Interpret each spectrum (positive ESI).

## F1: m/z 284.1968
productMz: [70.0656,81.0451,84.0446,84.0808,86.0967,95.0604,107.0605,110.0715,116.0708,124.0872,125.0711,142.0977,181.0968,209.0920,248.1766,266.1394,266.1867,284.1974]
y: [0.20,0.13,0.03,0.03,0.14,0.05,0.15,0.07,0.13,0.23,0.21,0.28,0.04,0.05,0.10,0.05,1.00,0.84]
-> Likely formula C14H25N3O3 ([M+H]+, ion C14H26N3O3+). Retention 1.7 min.
Fragment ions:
  284.1974 C14H26N3O3+ precursor
  266.1867 C14H24N3O2+
  248.1766 C14H22N3O+
  181.0968 C9H13N2O2+
  142.0977 C6H12N3O+
  125.0711 C6H9N2O+
  124.0872 C6H10N3+
  116.0708 C5H10NO2+
  110.0715 C5H8N3+
  107.0605 C6H7N2+
  95.0604 C5H7N2+
  86.0967 C5H12N+
  81.0451 C4H5N2+
  70.0656 C4H8N+
Candidates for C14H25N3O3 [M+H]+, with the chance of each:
  0.07 CCCCCC(O)CC(=O)NC(CO)Cc1cnc[nH]1 (in silico)
  0.03 CCC(O)CCCCC(=O)NC(CO)Cc1cnc[nH]1 (in silico)
  0.03 O=C(CCCCCCCO)NC(CO)Cc1cnc[nH]1 (in silico)
  0.87 not listed

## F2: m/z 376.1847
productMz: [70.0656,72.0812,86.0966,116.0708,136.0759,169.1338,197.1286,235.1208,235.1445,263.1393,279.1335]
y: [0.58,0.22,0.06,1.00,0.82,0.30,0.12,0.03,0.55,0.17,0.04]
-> Composition C17H27N3NaO5+; not identified further. This ion alone may not settle the call. Retention 2.7 min.
Fragment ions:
  263.1393 C14H19N2O3+
  235.1445 C13H19N2O2+
  197.1286 C10H17N2O2+
  169.1338 C9H17N2O+
  136.0759 C8H10NO+
  116.0708 C5H10NO2+
  86.0966 C5H12N+
  72.0812 C4H10N+
  70.0656 C4H8N+

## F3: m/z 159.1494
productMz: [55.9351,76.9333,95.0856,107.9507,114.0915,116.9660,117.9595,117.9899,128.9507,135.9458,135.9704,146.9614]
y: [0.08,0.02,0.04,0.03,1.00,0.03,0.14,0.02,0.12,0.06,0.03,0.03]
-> Likely formula C8H18N2O ([M+H]+, ion C8H19N2O+). Retention 3.0 min.
Fragment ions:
  114.0915 C6H12NO+

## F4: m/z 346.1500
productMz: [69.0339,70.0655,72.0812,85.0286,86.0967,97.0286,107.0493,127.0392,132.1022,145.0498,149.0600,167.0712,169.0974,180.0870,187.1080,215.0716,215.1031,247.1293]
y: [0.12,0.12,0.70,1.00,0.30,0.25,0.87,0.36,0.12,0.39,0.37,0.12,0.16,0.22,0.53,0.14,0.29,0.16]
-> Composition C15H24NO8+; not identified further. Class: Organooxygen compounds. Retention 3.8 min.
Fragment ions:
  180.0870 C6H14NO5+
  167.0712 C9H11O3+
  149.0600 C9H9O2+
  145.0498 C6H9O4+
  127.0392 C6H7O3+
  107.0493 C7H7O+
  97.0286 C5H5O2+
  85.0286 C4H5O2+
  69.0339 C4H5O+

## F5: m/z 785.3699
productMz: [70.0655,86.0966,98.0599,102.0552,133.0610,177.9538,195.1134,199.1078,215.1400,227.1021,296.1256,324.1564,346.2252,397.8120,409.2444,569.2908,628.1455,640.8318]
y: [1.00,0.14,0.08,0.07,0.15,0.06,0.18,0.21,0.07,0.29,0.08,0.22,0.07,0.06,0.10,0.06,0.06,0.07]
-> Likely formula C33H52N8O14 ([M+H]+, ion C33H53N8O14+). Class: Polypeptides. Retention 3.9 min.
Fragment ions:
  346.2252 C18H28N5O2+
  227.1021 C10H15N2O4+
  215.1400 C10H19N2O3+
  199.1078 C9H15N2O3+
  195.1134 C10H15N2O2+
  133.0610 C4H9N2O3+
  102.0552 C4H8NO2+
  98.0599 C5H8NO+
  86.0966 C5H12N+
  70.0655 C4H8N+
Candidates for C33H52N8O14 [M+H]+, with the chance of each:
  0.10 CC(C)CC(NC(=O)C(CCC(=O)O)NC(=O)C1CCCN1C(=O)C1CCCN1C(=O)C(CO)NC(=O)C(N)CCC(=O)O)C(=O)NC(CC(N)=O)C(=O)O (in silico)
  0.04 CCC(C)C(NC(=O)C(CCC(=O)O)NC(=O)C1CCCN1C(=O)C1CCCN1C(=O)C(CO)NC(=O)C(N)CCC(=O)O)C(=O)NC(CC(N)=O)C(=O)O (in silico)
  0.86 not listed

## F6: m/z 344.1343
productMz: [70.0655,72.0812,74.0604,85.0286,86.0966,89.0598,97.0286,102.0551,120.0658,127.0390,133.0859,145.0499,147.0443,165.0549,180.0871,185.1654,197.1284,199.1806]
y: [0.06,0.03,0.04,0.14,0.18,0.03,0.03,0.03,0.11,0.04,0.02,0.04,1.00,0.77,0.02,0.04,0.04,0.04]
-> Composition C15H22NO8+; not identified further. Class: Organooxygen compounds. Retention 4.3 min.
Fragment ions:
  165.0549 C9H9O3+
  147.0443 C9H7O2+
  145.0499 C6H9O4+
  85.0286 C4H5O2+

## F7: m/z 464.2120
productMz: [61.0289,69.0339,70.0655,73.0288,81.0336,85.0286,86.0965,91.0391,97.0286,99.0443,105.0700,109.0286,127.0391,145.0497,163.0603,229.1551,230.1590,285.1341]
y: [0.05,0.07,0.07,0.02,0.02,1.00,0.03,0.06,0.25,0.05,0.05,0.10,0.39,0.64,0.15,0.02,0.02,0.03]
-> Composition C20H34NO11+; not identified further. Class: Organooxygen compounds. Retention 4.7 min.
Fragment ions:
  163.0603 C6H11O5+
  145.0497 C6H9O4+
  127.0391 C6H7O3+
  109.0286 C6H5O2+
  105.0700 C8H9+
  99.0443 C5H7O2+
  97.0286 C5H5O2+
  91.0391 C3H7O3+
  85.0286 C4H5O2+
  69.0339 C4H5O+
  61.0289 C2H5O2+

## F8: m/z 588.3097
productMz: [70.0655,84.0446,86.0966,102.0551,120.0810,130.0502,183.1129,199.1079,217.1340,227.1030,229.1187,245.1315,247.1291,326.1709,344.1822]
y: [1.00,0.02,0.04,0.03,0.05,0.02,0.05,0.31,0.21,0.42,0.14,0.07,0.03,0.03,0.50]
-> Unknown. Retention 6.0 min.

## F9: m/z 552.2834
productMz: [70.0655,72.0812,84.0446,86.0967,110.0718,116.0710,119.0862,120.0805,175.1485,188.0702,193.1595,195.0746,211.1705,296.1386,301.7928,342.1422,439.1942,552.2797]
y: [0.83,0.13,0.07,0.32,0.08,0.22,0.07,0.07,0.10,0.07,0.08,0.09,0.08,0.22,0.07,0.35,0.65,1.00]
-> Likely formula C27H39N5O6 ([M+Na]+, ion C27H39N5NaO6+). Retention 6.0 min.
Fragment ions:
  552.2797 C27H39N5NaO6+ precursor
  439.1942 C21H28N4NaO5+
  211.1705 C13H23O2+
  195.0746 C7H12N2NaO3+
  193.1595 C13H21O+
  188.0702 C11H10NO2+
  175.1485 C13H19+
  120.0805 C8H10N+
  119.0862 C9H11+
  116.0710 C5H10NO2+
  110.0718 C5H8N3+
  86.0967 C5H12N+
  84.0446 C4H6NO+
  72.0812 C4H10N+
  70.0655 C4H8N+
Candidates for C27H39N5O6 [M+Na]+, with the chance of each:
  0.07 CCC(C)C(NC(=O)C1CCCN1C(=O)C(Cc1ccccc1)NC(=O)CNC(=O)C1CCCN1)C(=O)O (in silico)
  0.04 CCC(C)C(NC(=O)C1CCCN1C(=O)C(Cc1ccccc1)NC(=O)C1CCCN1C(=O)CN)C(=O)O
  0.03 CC(C)CC(NC(=O)C1CCCN1C(=O)C(Cc1ccccc1)NC(=O)CNC(=O)C1CCCN1)C(=O)O (in silico)
  0.86 not listed

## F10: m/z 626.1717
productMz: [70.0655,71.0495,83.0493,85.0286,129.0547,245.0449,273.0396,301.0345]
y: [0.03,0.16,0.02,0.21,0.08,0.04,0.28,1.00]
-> Likely formula C27H28O16 ([M+NH4]+, ion C27H32NO16+). Retention 6.2 min.
Fragment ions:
  301.0345 C15H9O7+
  273.0396 C14H9O6+
  245.0449 C13H9O5+
  129.0547 C6H9O3+
  85.0286 C4H5O2+
  71.0495 C4H7O+

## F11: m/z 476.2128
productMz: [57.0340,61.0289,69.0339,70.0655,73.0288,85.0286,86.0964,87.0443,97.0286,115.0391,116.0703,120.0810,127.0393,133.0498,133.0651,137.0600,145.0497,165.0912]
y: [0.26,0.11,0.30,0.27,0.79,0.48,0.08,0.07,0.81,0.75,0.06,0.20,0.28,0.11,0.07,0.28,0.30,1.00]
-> Composition C21H34NO11+; not identified further. Class: Organooxygen compounds. Retention 6.6 min.
Fragment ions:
  165.0912 C10H13O2+
  145.0497 C6H9O4+
  137.0600 C8H9O2+
  133.0651 C9H9O+
  133.0498 C5H9O4+
  127.0393 C6H7O3+
  115.0391 C5H7O3+
  97.0286 C5H5O2+
  87.0443 C4H7O2+
  85.0286 C4H5O2+
  73.0288 C3H5O2+
  69.0339 C4H5O+
  61.0289 C2H5O2+
  57.0340 C3H5O+

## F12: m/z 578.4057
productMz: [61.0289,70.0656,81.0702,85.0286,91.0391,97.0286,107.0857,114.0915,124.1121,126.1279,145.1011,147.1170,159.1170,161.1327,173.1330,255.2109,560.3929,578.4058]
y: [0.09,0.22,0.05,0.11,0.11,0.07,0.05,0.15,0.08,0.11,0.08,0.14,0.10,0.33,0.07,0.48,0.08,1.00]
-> Likely formula C33H55NO7 ([M+H]+, ion C33H56NO7+). Class: Steroids and steroid derivatives. Retention 7.0 min.
Fragment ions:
  578.4058 C33H56NO7+ precursor
  560.3929 C33H54NO6+
  255.2109 C19H27+
  173.1330 C13H17+
  161.1327 C12H17+
  159.1170 C12H15+
  147.1170 C11H15+
  145.1011 C11H13+
  126.1279 C8H16N+
  124.1121 C8H14N+
  114.0915 C6H12NO+
  107.0857 C8H11+
  97.0286 C5H5O2+
  91.0391 C3H7O3+
  85.0286 C4H5O2+
  81.0702 C6H9+
  70.0656 C4H8N+
  61.0289 C2H5O2+
Candidates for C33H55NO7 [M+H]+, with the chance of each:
  0.46 CC1CCC2(NC1)OC1CC3C4CCC5CC(OC6OC(CO)C(O)C(O)C6O)CCC5(C)C4CCC3(C)C1C2C
  0.54 not listed

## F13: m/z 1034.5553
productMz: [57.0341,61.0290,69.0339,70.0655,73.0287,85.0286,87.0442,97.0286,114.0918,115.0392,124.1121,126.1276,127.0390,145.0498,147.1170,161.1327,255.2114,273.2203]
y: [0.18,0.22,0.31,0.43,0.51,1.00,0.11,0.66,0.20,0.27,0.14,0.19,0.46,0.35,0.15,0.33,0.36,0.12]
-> Tomatine, C50H83NO21, [M+H]+, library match (level 2). SMILES CC1CCC2(NC1)OC1CC3C4CCC5CC(OC6OC(CO)C(OC7OC(CO)C(O)C(OC8OCC(O)C(O)C8O)C7OC7OC(CO)C(O)C(O)C7O)C(O)C6O)CCC5(C)C4CCC3(C)C1C2C No standard was run, so an isomer is possible. Belongs to Lipids and lipid-like molecules / Steroids and steroid derivatives. Retention 7.0 min.
Fragment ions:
  255.2114 C19H27+
  161.1327 C12H17+
  147.1170 C11H15+
  145.0498 C6H9O4+
  127.0390 C6H7O3+
  126.1276 C8H16N+
  124.1121 C8H14N+
  115.0392 C5H7O3+
  114.0918 C6H12NO+
  97.0286 C5H5O2+
  87.0442 C4H7O2+
  85.0286 C4H5O2+
  73.0287 C3H5O2+
  70.0655 C4H8N+
  69.0339 C4H5O+
  61.0290 C2H5O2+
  57.0341 C3H5O+

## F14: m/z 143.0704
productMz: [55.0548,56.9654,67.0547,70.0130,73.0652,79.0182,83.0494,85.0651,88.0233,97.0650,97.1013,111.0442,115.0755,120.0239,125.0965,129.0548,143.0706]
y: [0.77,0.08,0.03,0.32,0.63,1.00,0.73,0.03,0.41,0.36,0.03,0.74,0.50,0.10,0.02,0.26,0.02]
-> Composition C7H11O3+; not identified further. Possibly formed in the source. Retention 7.2 min.
Fragment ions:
  143.0706 C7H11O3+ precursor
  129.0548 C6H9O3+
  115.0755 C6H11O2+
  111.0442 C6H7O2+
  97.0650 C6H9O+
  83.0494 C5H7O+
  79.0182 C5H3O+
  73.0652 C4H9O+
  55.0548 C4H7+

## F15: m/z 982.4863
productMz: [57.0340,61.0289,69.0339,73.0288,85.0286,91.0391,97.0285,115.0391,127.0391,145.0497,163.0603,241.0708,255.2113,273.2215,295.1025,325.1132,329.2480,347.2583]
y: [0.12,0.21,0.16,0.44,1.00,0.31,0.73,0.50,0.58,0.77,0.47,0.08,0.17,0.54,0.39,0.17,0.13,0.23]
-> Likely formula C45H72O22 ([M+NH4]+, ion C45H76NO22+). Retention 8.5 min.
Fragment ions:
  347.2583 C22H35O3+
  329.2480 C22H33O2+
  325.1132 C12H21O10+
  295.1025 C11H19O9+
  273.2215 C19H29O+
  255.2113 C19H27+
  241.0708 C11H13O6+
  163.0603 C6H11O5+
  145.0497 C6H9O4+
  127.0391 C6H7O3+
  115.0391 C5H7O3+
  97.0285 C5H5O2+
  91.0391 C3H7O3+
  85.0286 C4H5O2+
  73.0288 C3H5O2+
  69.0339 C4H5O+
  61.0289 C2H5O2+
  57.0340 C3H5O+

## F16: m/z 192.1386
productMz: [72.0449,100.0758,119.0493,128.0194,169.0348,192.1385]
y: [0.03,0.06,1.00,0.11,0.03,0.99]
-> Composition C12H18NO+; not identified further. Class: Benzene and substituted derivatives. Retention 9.2 min.
Fragment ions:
  192.1385 C12H18NO+ precursor
  119.0493 C8H7O+
  100.0758 C5H10NO+

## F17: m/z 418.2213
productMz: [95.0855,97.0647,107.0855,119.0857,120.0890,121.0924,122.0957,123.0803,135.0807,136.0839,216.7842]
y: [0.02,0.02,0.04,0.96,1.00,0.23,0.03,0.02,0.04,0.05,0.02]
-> Unassigned. Retention 11.1 min.

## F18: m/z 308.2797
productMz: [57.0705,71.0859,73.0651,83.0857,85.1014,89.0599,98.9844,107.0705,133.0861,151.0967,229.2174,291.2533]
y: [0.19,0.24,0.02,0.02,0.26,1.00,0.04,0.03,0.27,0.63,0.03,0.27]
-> Likely formula C16H34O4 ([M+NH4]+, ion C16H38NO4+). Class: Organooxygen compounds. Retention 11.6 min.
Fragment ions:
  291.2533 C16H35O4+
  151.0967 C6H15O4+
  85.1014 C6H13+
  71.0859 C5H11+
  57.0705 C4H9+
Candidates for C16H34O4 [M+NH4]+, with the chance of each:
  0.49 2-[2-(2-decoxyethoxy)ethoxy]ethanol, CCCCCCCCCCOCCOCCOCCO
  0.14 2-[2-[2-(8-methylnonoxy)ethoxy]ethoxy]ethanol, CC(C)CCCCCCCOCCOCCOCCO
  0.06 2-[2-[2-(3-methylnonoxy)ethoxy]ethoxy]ethanol, CCCCCCC(C)CCOCCOCCOCCO
  0.04 2-[2-[2-(7-methylnonoxy)ethoxy]ethoxy]ethanol, CCC(C)CCCCCCOCCOCCOCCO
  0.27 not listed

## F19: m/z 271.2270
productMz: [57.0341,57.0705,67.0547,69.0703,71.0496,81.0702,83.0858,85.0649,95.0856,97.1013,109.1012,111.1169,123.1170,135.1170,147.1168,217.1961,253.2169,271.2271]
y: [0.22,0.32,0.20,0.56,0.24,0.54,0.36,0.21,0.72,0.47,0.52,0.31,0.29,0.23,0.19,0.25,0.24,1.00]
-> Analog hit: FA 16:1 | [M+H-H2O]+ | delta +34.0055 | +H2O2. 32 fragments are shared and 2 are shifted. Ion formula C16H31O3+. Reads as two hydroxyls across a double bond. The link is tentative. Retention 11.6 min.
Fragment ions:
  271.2271 C16H31O3+ precursor
  253.2169 C16H29O2+
  135.1170 C10H15+
  123.1170 C9H15+
  111.1169 C8H15+
  109.1012 C8H13+
  97.1013 C7H13+
  95.0856 C7H11+
  85.0649 C5H9O+
  83.0858 C6H11+
  81.0702 C6H9+
  71.0496 C4H7O+
  69.0703 C5H9+
  67.0547 C5H7+
  57.0705 C4H9+
  57.0341 C3H5O+

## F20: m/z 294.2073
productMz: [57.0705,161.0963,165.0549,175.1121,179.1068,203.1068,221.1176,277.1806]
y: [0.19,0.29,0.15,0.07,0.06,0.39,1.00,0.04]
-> Composition C17H28NO3+; not identified further. Class: Benzene and substituted derivatives. Retention 11.7 min.
Fragment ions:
  221.1176 C13H17O3+
  179.1068 C11H15O2+
  175.1121 C12H15O+
  165.0549 C9H9O3+
  161.0963 C11H13O+
  57.0705 C4H9+

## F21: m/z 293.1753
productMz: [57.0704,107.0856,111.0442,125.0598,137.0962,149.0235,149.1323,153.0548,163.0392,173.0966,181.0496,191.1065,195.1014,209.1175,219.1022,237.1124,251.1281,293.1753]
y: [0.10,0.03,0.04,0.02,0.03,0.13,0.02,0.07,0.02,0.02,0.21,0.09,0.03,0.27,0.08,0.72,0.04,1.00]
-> Composition C17H25O4+; not identified further. Retention 11.8 min.
Fragment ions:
  293.1753 C17H25O4+ precursor
  251.1281 C14H19O4+
  237.1124 C13H17O4+
  219.1022 C13H15O3+
  209.1175 C12H17O3+
  195.1014 C11H15O3+
  191.1065 C12H15O2+
  181.0496 C9H9O4+
  153.0548 C8H9O3+
  149.0235 C8H5O3+
  111.0442 C6H7O2+
  57.0704 C4H9+

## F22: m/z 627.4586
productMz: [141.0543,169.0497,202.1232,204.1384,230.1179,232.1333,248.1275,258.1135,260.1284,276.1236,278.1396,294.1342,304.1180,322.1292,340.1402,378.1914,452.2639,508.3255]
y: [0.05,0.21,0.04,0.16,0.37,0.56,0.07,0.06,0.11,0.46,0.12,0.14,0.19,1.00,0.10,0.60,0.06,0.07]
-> Unassigned. Retention 12.5 min.

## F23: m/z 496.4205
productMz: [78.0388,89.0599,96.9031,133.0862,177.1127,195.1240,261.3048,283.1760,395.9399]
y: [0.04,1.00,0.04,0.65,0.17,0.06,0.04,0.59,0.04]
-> Likely formula C26H54O7 ([M+NH4]+, ion C26H58NO7+). Class: Organooxygen compounds. Retention 12.5 min.
Fragment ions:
  283.1760 C12H27O7+
Candidates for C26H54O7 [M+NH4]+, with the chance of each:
  0.30 3,6,9,12,15,18-Hexaoxadotriacontan-1-ol, CCCCCCCCCCCCCCOCCOCCOCCOCCOCCOCCO
  0.07 CCCCCCCCCCCCC(C)OCCOCCOCCOCCOCCOCCO (in silico)
  0.63 not listed

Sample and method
Species: Bacteroides thetaiotaomicron
Instrument: Q Exactive
Study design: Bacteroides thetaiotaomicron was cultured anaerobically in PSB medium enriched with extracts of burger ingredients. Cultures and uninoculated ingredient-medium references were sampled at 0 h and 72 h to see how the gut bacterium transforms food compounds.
This injection: medium: PSB; method: C18 reverse phase, positive mode, Q Exactive; strain: VPI-5482; time: 0 h; treatment: Ketchup extract; extract: C18 SPE, methanol-water (1:1)
Title: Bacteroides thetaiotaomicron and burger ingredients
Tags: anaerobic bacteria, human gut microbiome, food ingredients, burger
